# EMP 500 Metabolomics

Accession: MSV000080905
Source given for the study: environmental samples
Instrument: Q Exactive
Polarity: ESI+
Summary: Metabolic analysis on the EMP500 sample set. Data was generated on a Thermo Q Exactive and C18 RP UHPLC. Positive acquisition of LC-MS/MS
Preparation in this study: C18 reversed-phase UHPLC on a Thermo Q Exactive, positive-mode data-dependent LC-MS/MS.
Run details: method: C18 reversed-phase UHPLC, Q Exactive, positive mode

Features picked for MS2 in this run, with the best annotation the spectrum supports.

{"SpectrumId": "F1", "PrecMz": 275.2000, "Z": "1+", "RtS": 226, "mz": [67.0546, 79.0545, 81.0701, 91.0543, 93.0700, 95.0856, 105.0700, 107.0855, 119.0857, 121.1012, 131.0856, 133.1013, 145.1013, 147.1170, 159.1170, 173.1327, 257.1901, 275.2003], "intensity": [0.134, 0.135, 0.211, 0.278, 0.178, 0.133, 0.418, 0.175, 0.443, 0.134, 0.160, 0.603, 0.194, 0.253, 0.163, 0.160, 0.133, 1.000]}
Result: The ion is C18H27O2+. Class: Fatty Acyls.

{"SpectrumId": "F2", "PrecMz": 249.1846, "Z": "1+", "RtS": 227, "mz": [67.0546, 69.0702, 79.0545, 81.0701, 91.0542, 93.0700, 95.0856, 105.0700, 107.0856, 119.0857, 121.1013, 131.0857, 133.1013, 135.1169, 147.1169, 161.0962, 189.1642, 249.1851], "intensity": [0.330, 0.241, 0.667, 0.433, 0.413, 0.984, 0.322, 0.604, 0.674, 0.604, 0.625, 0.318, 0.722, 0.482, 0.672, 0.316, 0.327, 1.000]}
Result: The ion is C16H25O2+.

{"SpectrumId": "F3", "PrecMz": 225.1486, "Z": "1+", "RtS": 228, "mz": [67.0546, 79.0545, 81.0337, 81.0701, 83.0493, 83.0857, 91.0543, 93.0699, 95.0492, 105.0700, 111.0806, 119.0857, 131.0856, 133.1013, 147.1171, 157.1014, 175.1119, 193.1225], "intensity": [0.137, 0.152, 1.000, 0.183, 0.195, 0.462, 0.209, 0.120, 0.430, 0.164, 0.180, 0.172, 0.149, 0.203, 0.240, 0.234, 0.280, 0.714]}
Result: The ion is C13H21O3+.

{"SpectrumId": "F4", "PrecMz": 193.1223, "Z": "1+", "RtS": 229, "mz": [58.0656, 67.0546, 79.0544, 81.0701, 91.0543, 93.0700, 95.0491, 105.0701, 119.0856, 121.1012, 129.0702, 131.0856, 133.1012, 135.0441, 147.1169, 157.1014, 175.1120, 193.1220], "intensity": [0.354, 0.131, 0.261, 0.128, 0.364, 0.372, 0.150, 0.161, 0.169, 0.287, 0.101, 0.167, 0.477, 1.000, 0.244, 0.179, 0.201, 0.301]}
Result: Fragments: 135.0441 C8H7O2+, 133.1012 C10H13+, 93.0700 C7H9+, 91.0543 C7H7+. The ion is C12H17O2+. Possibly formed in the source.

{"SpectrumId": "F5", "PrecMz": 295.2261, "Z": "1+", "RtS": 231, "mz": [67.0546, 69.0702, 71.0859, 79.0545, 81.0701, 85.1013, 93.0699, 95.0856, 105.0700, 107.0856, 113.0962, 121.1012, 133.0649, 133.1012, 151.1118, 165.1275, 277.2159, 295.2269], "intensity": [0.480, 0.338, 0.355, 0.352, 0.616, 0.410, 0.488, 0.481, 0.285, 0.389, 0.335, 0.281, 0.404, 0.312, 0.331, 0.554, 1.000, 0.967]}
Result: Fragments: 277.2159 C18H29O2+, 165.1275 C11H17O+, 81.0701 C6H9+. The ion is C18H31O3+. Class: Fatty Acyls.

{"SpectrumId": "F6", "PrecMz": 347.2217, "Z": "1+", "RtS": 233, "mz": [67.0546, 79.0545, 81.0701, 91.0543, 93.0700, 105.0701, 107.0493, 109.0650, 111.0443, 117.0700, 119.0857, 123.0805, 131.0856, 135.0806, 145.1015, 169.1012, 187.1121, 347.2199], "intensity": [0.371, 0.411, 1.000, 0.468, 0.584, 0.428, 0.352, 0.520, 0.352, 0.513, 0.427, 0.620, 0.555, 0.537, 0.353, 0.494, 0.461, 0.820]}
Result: The ion is C21H31O4+.

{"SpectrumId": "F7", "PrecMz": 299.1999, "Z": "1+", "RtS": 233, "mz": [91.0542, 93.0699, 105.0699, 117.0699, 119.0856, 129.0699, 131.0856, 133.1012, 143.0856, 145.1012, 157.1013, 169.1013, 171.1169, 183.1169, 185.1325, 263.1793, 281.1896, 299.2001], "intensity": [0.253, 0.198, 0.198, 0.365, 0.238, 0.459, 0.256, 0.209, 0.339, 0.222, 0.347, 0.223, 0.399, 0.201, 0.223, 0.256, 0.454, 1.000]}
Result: The ion is C20H27O2+.

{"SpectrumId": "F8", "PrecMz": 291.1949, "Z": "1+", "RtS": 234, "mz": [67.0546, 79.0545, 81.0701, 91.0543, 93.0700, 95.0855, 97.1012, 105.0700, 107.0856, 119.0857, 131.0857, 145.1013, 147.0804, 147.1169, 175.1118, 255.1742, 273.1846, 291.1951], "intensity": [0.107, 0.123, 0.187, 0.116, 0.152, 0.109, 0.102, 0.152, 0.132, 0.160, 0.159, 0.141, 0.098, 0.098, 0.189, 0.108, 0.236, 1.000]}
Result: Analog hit: Prostaglandin A1 | CCCCCC(O)C=CC1C=CC(=O)C1CCCCCCC(=O)O | [M+H-H2O]+ | delta -28.0313 | -C2H4. (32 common, 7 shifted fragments) That gives C18H27O3+. The link is tentative.

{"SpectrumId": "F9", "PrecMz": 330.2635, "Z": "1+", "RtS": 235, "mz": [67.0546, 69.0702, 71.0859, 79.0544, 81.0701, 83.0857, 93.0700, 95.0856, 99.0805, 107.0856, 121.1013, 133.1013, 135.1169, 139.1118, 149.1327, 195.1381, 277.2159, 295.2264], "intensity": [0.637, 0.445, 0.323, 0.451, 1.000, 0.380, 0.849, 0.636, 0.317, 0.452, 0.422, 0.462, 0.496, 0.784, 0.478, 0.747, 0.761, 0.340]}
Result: C18H36NO4+; most likely C18H32O4 as [M+NH4]+. No structure assigned.

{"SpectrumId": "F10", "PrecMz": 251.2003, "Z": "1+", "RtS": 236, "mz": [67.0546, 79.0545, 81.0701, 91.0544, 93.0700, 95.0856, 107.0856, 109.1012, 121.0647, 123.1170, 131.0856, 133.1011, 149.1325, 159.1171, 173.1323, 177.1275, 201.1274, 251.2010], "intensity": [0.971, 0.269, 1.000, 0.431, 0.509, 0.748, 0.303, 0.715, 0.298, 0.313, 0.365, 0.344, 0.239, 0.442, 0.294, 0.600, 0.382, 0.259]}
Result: Peaks explained: 177.1275 C12H17O+, 109.1012 C8H13+, 95.0856 C7H11+, 93.0700 C7H9+, 81.0701 C6H9+, 67.0546 C5H7+. The ion is C16H27O2+. Class: Fatty Acyls.

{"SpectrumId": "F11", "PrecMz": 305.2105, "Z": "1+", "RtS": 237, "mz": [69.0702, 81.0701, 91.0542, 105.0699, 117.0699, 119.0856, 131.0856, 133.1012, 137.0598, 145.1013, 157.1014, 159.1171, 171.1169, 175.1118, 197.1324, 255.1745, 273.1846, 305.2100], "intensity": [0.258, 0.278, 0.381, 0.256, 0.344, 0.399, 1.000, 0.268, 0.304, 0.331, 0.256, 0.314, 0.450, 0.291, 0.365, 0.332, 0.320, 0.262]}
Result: The ion is C19H29O3+.

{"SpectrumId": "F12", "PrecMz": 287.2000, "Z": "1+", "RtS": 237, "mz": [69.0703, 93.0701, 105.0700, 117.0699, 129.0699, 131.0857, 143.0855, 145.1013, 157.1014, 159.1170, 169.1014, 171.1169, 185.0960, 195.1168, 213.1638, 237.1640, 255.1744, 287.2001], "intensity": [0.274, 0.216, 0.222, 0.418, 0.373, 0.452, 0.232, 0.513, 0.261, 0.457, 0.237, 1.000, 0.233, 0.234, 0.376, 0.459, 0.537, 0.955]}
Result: The ion is C19H27O2+.

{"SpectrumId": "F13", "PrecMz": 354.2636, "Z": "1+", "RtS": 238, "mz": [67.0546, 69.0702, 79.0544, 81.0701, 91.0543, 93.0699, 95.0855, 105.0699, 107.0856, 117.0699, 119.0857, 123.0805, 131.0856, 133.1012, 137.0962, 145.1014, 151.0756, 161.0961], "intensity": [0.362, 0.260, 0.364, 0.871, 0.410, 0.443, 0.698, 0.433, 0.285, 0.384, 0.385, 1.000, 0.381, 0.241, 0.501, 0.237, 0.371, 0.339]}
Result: The ion is C20H36NO4+.

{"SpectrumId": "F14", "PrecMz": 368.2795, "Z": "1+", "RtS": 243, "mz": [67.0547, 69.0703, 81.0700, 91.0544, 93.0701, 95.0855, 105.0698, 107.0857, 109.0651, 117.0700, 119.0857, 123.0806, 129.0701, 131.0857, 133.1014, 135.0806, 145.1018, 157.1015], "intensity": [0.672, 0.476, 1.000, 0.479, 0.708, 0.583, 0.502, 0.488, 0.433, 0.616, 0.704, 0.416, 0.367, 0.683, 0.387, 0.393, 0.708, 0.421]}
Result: Fragment formulas: 145.1018 C11H13+, 131.0857 C10H11+, 119.0857 C9H11+, 93.0701 C7H9+, 81.0700 C6H9+, 67.0547 C5H7+. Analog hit: 7-hydroxy-1,4a-dimethyl-9-oxo-7-propan-2-yl-2,3,4,4b,5,6,10,10a-octahydrophenanthrene-1-carboxylic acid | CC(C)C1(O)C=C2C(=O)CC3C(C)(C(=O)O)CCCC3(C)C2CC1 | [M+NH4]+ | delta +16.0313 | +CH4. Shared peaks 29, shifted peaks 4. Formula C21H34O4, [M+NH4]+. Treat the relationship as a lead only.

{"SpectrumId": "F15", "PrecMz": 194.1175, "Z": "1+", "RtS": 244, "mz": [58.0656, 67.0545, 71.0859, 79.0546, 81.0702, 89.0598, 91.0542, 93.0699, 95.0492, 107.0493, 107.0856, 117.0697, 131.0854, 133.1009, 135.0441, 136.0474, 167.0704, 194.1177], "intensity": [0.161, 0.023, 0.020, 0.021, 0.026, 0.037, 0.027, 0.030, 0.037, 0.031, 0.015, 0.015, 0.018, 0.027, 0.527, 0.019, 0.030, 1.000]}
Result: The ion is C11H16NO2+.
Possible structures for C11H16NO2 [M]+ (probability): (4-carboxyphenyl)methyl-trimethylazanium, C[N+](C)(C)Cc1ccc(C(=O)O)cc1 0.30; not listed 0.70

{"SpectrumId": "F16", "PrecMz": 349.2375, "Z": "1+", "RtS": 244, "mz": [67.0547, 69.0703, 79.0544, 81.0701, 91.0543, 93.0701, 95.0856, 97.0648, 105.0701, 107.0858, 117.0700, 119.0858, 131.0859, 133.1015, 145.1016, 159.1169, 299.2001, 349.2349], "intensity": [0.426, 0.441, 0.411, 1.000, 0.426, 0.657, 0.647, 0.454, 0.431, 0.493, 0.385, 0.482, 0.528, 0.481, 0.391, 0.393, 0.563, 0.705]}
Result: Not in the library, but it fragments like 4-acetyloxy-8-(3-oxo-2-pent-2-enylcyclopenten-1-yl)octanoic acid (CCC=CCC1=C(CCCCC(CCC(=O)O)OC(C)=O)CCC1=O) offset by -1.9793 = +CH2 -O. 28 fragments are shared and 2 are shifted. So [M+H]+ of C21H32O4. The formula is firmer than the structure.

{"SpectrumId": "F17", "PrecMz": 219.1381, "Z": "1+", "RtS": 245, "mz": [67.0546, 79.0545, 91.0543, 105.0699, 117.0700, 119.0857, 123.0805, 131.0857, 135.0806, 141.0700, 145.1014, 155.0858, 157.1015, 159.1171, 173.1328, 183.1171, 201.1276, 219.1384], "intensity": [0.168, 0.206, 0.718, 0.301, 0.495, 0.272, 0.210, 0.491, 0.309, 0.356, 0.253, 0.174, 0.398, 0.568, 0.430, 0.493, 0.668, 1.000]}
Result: The ion is C14H19O2+.

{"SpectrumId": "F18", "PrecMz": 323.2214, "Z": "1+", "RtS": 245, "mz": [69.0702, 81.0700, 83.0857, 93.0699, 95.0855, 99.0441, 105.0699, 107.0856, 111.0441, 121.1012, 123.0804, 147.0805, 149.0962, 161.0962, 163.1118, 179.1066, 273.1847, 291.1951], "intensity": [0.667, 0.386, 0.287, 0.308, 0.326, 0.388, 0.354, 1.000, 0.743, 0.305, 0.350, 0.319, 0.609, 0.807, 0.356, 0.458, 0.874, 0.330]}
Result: Fragment formulas: 273.1847 C18H25O2+, 161.0962 C11H13O+, 107.0856 C8H11+. The ion is C19H31O4+.

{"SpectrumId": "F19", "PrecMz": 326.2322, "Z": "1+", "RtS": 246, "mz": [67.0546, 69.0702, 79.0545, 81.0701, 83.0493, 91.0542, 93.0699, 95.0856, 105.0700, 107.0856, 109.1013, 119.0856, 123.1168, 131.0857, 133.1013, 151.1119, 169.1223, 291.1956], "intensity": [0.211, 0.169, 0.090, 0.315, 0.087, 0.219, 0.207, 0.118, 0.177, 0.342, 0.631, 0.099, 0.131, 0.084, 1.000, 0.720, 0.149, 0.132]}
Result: The ion is C18H32NO4+.

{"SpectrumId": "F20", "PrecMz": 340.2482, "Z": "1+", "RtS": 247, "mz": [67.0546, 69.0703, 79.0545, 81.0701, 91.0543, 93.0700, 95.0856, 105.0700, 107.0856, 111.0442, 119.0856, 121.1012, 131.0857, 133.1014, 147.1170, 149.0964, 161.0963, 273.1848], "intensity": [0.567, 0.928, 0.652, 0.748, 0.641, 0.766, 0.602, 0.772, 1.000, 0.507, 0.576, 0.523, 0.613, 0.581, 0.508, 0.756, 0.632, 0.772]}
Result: The ion is C19H34NO4+.
